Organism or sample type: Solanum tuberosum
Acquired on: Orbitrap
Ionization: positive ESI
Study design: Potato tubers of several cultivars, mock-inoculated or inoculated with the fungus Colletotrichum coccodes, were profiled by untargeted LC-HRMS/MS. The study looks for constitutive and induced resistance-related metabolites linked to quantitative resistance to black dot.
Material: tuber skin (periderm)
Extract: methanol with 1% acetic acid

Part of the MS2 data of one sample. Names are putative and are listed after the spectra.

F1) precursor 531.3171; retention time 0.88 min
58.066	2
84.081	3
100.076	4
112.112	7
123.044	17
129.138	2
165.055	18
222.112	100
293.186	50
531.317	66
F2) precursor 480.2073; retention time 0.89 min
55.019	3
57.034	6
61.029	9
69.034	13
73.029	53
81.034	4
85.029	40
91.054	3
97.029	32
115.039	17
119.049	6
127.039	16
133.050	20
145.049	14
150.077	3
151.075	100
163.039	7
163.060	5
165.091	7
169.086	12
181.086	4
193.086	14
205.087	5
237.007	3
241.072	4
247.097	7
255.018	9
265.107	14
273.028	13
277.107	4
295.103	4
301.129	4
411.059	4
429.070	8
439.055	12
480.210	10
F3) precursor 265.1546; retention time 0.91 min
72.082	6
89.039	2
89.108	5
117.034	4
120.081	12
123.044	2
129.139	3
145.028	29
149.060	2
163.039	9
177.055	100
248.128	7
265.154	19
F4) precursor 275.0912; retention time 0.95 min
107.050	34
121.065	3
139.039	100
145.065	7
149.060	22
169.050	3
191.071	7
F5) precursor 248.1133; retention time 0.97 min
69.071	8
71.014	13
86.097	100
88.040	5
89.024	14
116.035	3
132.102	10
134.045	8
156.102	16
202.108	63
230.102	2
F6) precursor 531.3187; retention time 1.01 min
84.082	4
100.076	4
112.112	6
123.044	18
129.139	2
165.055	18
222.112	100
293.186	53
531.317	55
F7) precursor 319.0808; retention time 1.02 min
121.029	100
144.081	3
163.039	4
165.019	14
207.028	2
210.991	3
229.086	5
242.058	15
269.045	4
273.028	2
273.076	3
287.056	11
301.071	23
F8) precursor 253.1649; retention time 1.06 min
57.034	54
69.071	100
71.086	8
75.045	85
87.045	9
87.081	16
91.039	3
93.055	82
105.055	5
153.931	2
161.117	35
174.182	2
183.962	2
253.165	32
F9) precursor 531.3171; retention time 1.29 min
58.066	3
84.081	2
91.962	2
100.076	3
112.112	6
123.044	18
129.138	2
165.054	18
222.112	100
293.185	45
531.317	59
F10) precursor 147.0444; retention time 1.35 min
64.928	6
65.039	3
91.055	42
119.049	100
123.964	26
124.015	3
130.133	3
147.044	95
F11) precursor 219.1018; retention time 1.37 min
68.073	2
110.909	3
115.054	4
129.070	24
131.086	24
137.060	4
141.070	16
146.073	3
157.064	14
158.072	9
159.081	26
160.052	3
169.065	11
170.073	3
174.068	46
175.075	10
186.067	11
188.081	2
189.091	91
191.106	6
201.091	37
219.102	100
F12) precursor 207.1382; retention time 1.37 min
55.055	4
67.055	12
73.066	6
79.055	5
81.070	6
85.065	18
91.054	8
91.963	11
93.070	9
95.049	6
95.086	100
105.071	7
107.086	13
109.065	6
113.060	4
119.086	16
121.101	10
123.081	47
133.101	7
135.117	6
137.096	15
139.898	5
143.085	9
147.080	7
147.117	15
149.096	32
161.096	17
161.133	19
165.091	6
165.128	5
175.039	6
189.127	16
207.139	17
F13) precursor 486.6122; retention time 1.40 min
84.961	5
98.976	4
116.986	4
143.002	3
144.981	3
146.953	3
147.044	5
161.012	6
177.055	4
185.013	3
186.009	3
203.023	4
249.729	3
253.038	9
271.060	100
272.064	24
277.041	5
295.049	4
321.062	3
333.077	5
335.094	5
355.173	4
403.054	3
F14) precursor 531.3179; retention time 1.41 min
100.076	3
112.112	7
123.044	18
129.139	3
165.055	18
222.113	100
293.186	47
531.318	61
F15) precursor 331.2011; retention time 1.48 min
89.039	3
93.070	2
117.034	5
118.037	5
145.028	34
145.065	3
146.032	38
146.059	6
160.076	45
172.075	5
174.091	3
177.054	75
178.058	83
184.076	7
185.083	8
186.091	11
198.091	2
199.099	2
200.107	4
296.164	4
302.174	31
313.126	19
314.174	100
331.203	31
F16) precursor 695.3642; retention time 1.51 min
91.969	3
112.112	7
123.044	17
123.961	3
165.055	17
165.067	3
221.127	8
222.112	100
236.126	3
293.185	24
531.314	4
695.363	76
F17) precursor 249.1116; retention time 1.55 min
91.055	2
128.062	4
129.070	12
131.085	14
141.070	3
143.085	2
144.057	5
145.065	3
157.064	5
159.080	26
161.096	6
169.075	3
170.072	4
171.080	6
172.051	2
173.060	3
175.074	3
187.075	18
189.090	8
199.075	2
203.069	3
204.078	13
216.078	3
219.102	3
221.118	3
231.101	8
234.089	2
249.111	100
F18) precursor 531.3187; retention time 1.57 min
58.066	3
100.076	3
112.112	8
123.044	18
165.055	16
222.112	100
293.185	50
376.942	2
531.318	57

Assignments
F1 (531.3171): [M+H]+ of Kukoamine A (C28H42N4O6); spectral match. O=C(CCc1ccc(O)c(O)c1)NCCCNCCCCNCCCNC(=O)CCc1ccc(O)c(O)c1 Alternative with the same formula: Kukoamine B (NCCCN(CCCCNCCCNC(=O)CCc1ccc(O)c(O)c1)C(=O)CCc1ccc(O)c(O)c1). Compound class: Benzenoids / Phenols.
Peaks: m/z 58.066 C3H8N+ | m/z 84.081 C5H10N+ | m/z 100.076 C5H10NO+ | m/z 112.112 C7H14N+ | m/z 123.044 C7H7O2+ | m/z 129.138 C7H17N2+ | m/z 165.055 C9H9O3+ | m/z 222.112 C12H16NO3+ | m/z 293.186 C16H25N2O3+ | m/z 531.317 C28H43N4O6+ precursor
F2 (480.2073): Level 3: related to the [M+NH4]+ ion of 2-(4-Methoxyphenyl)ethyl 6-O-alpha-L-arabinopyranosyl-beta-D-glucopyranoside, COc1ccc(CCOC2OC(COC3OCC(O)C(O)C3O)C(O)C(O)C2O)cc1, with +O (+15.9949 Da). Formula C20H30O12, [M+NH4]+. Treat the relationship as a lead only.
Peaks: m/z 55.019 C3H3O+ | m/z 57.034 C3H5O+ | m/z 61.029 C2H5O2+ | m/z 69.034 C4H5O+ | m/z 73.029 C3H5O2+ | m/z 81.034 C5H5O+ | m/z 85.029 C4H5O2+ | m/z 97.029 C5H5O2+ | m/z 115.039 C5H7O3+ | m/z 119.049 C8H7O+ | m/z 127.039 C6H7O3+ | m/z 133.050 C5H9O4+ | m/z 145.049 C6H9O4+ | m/z 150.077 C5H12NO4+ | m/z 151.075 C9H11O2+ | m/z 163.060 C6H11O5+ | m/z 169.086 C9H13O3+ | m/z 193.086 C11H13O3+ | m/z 241.072 C11H13O6+ | m/z 247.097 C14H15O4+ | m/z 295.103 C11H19O9+ | m/z 301.129 C14H21O7+ | m/z 480.210 C20H34NO12+ precursor
F3 (265.1546): [M+H]+ of Feruloylputrescine (C14H20N2O3); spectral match. COc1cc(C=CC(=O)NCCCCN)ccc1O. Class: Phenylpropanoids and polyketides > Cinnamic acids and derivatives.
Peaks: m/z 72.082 C4H10N+ from *CCCCN | m/z 89.108 C4H13N2+ from *NCCCCN | m/z 117.034 C8H5O+ | m/z 145.028 C9H5O2+ | m/z 177.055 C10H9O3+ feruloyl acylium | m/z 248.128 C14H18NO3+ | m/z 265.154 C14H21N2O3+ precursor
F4 (275.0912): Afzelechin, C15H14O5, [M+H]+, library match (level 2). SMILES Oc1ccc(C2Oc3cc(O)cc(O)c3CC2O)cc1 Isomers are not excluded. Class: Phenylpropanoids and polyketides > Flavonoids.
Peaks: m/z 107.050 C7H7O+ hydroxybenzyl | m/z 121.065 C8H9O+ | m/z 139.039 C7H7O3+ | m/z 145.065 C10H9O+ | m/z 149.060 C9H9O2+ | m/z 169.050 C8H9O4+ | m/z 191.071 C11H11O3+
F5 (248.1133): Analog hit: 2-(3-carboxypropanoylamino)-3-methylpentanoic acid | CCC(C)C(NC(=O)CCC(=O)O)C(=O)O | [M+H]+ | delta +15.9949 | +O. Likely C10H17NO6, observed as [M+H]+. Probably an extra oxygen (hydroxylated or oxidized form); the site is not known. The scaffold is a hypothesis.
Peaks: m/z 69.071 C5H9+ | m/z 71.014 C3H3O2+ | m/z 86.097 C5H12N+ | m/z 88.040 C3H6NO2+ | m/z 89.024 C3H5O3+ | m/z 116.035 C4H6NO3+ | m/z 132.102 C6H14NO2+ | m/z 134.045 C4H8NO4+ | m/z 202.108 C9H16NO4+ | m/z 230.102 C10H16NO5+
F6 (531.3187): [M+H]+, C28H42N4O6, O=C(CCc1ccc(O)c(O)c1)NCCCNCCCCNCCCNC(=O)CCc1ccc(O)c(O)c1, Kukoamine A [level 2] Ambiguous: Kukoamine B (NCCCN(CCCCNCCCNC(=O)CCc1ccc(O)c(O)c1)C(=O)CCc1ccc(O)c(O)c1) fits too. Class: Benzenoids > Phenols.
Peaks: m/z 84.082 C5H10N+ | m/z 100.076 C5H10NO+ | m/z 112.112 C7H14N+ | m/z 123.044 C7H7O2+ | m/z 129.139 C7H17N2+ | m/z 165.055 C9H9O3+ | m/z 222.112 C12H16NO3+ | m/z 293.186 C16H25N2O3+ | m/z 531.317 C28H43N4O6+ precursor
F7 (319.0808): Ion C16H15O7+, likely [M+H]+ of C16H14O7; structure open.
Peaks: m/z 121.029 C7H5O2+ | m/z 165.019 C8H5O4+ | m/z 229.086 C14H13O3+ | m/z 242.058 C14H10O4+• | m/z 287.056 C15H11O6+ | m/z 301.071 C16H13O6+
F8 (253.1649): Ion C11H25O6+, likely [M+H]+ of C11H24O6; structure open. Class: Glycerolipids.
Peaks: m/z 57.034 C3H5O+ | m/z 69.071 C5H9+ | m/z 71.086 C5H11+ | m/z 75.045 C3H7O2+ | m/z 87.045 C4H7O2+ | m/z 87.081 C5H11O+ | m/z 93.055 C3H9O3+ | m/z 105.055 C4H9O3+ | m/z 161.117 C8H17O3+ | m/z 253.165 C11H25O6+ precursor
Ranked candidates for C11H24O6 [M+H]+: 0.18 CC(C)(COCC(O)CO)COCC(O)CO | 0.13 3-[5-(2,3-dihydroxypropoxy)pentoxy]propane-1,2-diol, OCC(O)COCCCCCOCC(O)CO | 0.07 3-[2-(2,3-dihydroxypropoxymethyl)butoxy]propane-1,2-diol, CCC(COCC(O)CO)COCC(O)CO | 0.62 something else
F9 (531.3171): Kukoamine A, C28H42N4O6, [M+H]+, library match (level 2). SMILES O=C(CCc1ccc(O)c(O)c1)NCCCNCCCCNCCCNC(=O)CCc1ccc(O)c(O)c1 The isomer Kukoamine B (NCCCN(CCCCNCCCNC(=O)CCc1ccc(O)c(O)c1)C(=O)CCc1ccc(O)c(O)c1) fits about as well. Class: Benzenoids > Phenols.
Peaks: m/z 58.066 C3H8N+ | m/z 84.081 C5H10N+ | m/z 100.076 C5H10NO+ | m/z 112.112 C7H14N+ | m/z 123.044 C7H7O2+ | m/z 129.138 C7H17N2+ | m/z 165.054 C9H9O3+ | m/z 293.185 C16H25N2O3+ | m/z 531.317 C28H43N4O6+ precursor
F10 (147.0444): Ion formula C9H7O2+; adduct and structure open.
Peaks: m/z 91.055 C7H7+ | m/z 119.049 C8H7O+ | m/z 147.044 C9H7O2+ precursor
F11 (219.1018): Ion formula C13H15O3+; adduct and structure open.
Peaks: m/z 115.054 C9H7+ | m/z 129.070 C10H9+ | m/z 131.086 C10H11+ | m/z 141.070 C11H9+ | m/z 157.064 C11H9O+ | m/z 158.072 C11H10O+• | m/z 159.081 C11H11O+ | m/z 169.065 C12H9O+ | m/z 174.068 C11H10O2+• | m/z 175.075 C11H11O2+ | m/z 186.067 C12H10O2+• | m/z 189.091 C12H13O2+ | m/z 191.106 C12H15O2+ | m/z 201.091 C13H13O2+ | m/z 219.102 C13H15O3+ precursor
F12 (207.1382): Ion formula C13H19O2+; adduct and structure open.
Peaks: m/z 55.055 C4H7+ | m/z 67.055 C5H7+ | m/z 73.066 C4H9O+ | m/z 79.055 C6H7+ | m/z 81.070 C6H9+ | m/z 85.065 C5H9O+ | m/z 91.054 C7H7+ | m/z 93.070 C7H9+ | m/z 95.049 C6H7O+ | m/z 95.086 C7H11+ | m/z 105.071 C8H9+ | m/z 107.086 C8H11+ | m/z 109.065 C7H9O+ | m/z 119.086 C9H11+ | m/z 121.101 C9H13+ | m/z 123.081 C8H11O+ | m/z 133.101 C10H13+ | m/z 135.117 C10H15+ | m/z 137.096 C9H13O+ | m/z 143.085 C11H11+ | m/z 147.080 C10H11O+ | m/z 147.117 C11H15+ | m/z 149.096 C10H13O+ | m/z 161.096 C11H13O+ | m/z 161.133 C12H17+ | m/z 165.091 C10H13O2+ | m/z 165.128 C11H17O+ | m/z 189.127 C13H17O+ | m/z 207.139 C13H19O2+ precursor
Ranked candidates for C13H18O2 [M+H]+: 0.08 4-Oxo-b-ionone, CC(=O)C=CC1=C(C)C(=O)CCC1(C)C | 0.05 3,5,5-trimethyl-4-[(E)-3-oxobut-1-enyl]cyclohex-2-en-1-one, CC(=O)C=CC1C(C)=CC(=O)CC1(C)C | 0.87 something else
F13 (486.6122): No confident match or formula.
F14 (531.3179): Level 2: Kukoamine A | C28H42N4O6 | [M+H]+ | O=C(CCc1ccc(O)c(O)c1)NCCCNCCCCNCCCNC(=O)CCc1ccc(O)c(O)c1 Ambiguous: Kukoamine B (NCCCN(CCCCNCCCNC(=O)CCc1ccc(O)c(O)c1)C(=O)CCc1ccc(O)c(O)c1) fits too. Belongs to Benzenoids > Phenols.
Peaks: m/z 100.076 C5H10NO+ | m/z 112.112 C7H14N+ | m/z 123.044 C7H7O2+ | m/z 129.139 C7H17N2+ | m/z 165.055 C9H9O3+ | m/z 222.113 C12H16NO3+ | m/z 293.186 C16H25N2O3+ | m/z 531.318 C28H43N4O6+ precursor
F15 (331.2011): Not annotated.
F16 (695.3642): Ion C37H51N4O9+, likely [M+H]+ of C37H50N4O9; structure open. Class: Phenols.
Peaks: m/z 112.112 C7H14N+ | m/z 123.044 C7H7O2+ | m/z 165.055 C9H9O3+ | m/z 695.363 C37H51N4O9+ precursor
Ranked candidates for C37H50N4O9 [M+H]+: 0.20 NCCCN(CCCCN(CCCNC(=O)CCc1ccc(O)c(O)c1)C(=O)CCc1ccc(O)c(O)c1)C(=O)CCc1ccc(O)c(O)c1 | 0.15 O=C(CCc1ccc(O)c(O)c1)NCCCNCCCCN(CCCNC(=O)CCc1ccc(O)c(O)c1)C(=O)CCc1ccc(O)c(O)c1 (in silico) | 0.65 something else
F17 (249.1116): Ion formula C14H17O4+; adduct and structure open. May be an in-source fragment.
Peaks: m/z 91.055 C7H7+ | m/z 128.062 C10H8+• | m/z 129.070 C10H9+ | m/z 131.085 C10H11+ | m/z 141.070 C11H9+ | m/z 143.085 C11H11+ | m/z 144.057 C10H8O+• | m/z 145.065 C10H9O+ | m/z 159.080 C11H11O+ | m/z 161.096 C11H13O+ | m/z 171.080 C12H11O+ | m/z 173.060 C11H9O2+ | m/z 187.075 C12H11O2+ | m/z 199.075 C13H11O2+ | m/z 204.078 C12H12O3+• | m/z 216.078 C13H12O3+• | m/z 219.102 C13H15O3+ | m/z 221.118 C13H17O3+ | m/z 249.111 C14H17O4+ precursor
F18 (531.3187): [M+H]+, C28H42N4O6, O=C(CCc1ccc(O)c(O)c1)NCCCNCCCCNCCCNC(=O)CCc1ccc(O)c(O)c1, Kukoamine A [level 2] The isomer Kukoamine B (NCCCN(CCCCNCCCNC(=O)CCc1ccc(O)c(O)c1)C(=O)CCc1ccc(O)c(O)c1) fits about as well. Class: Phenols.
Peaks: m/z 58.066 C3H8N+ | m/z 100.076 C5H10NO+ | m/z 112.112 C7H14N+ | m/z 123.044 C7H7O2+ | m/z 165.055 C9H9O3+ | m/z 293.185 C16H25N2O3+ | m/z 531.318 C28H43N4O6+ precursor
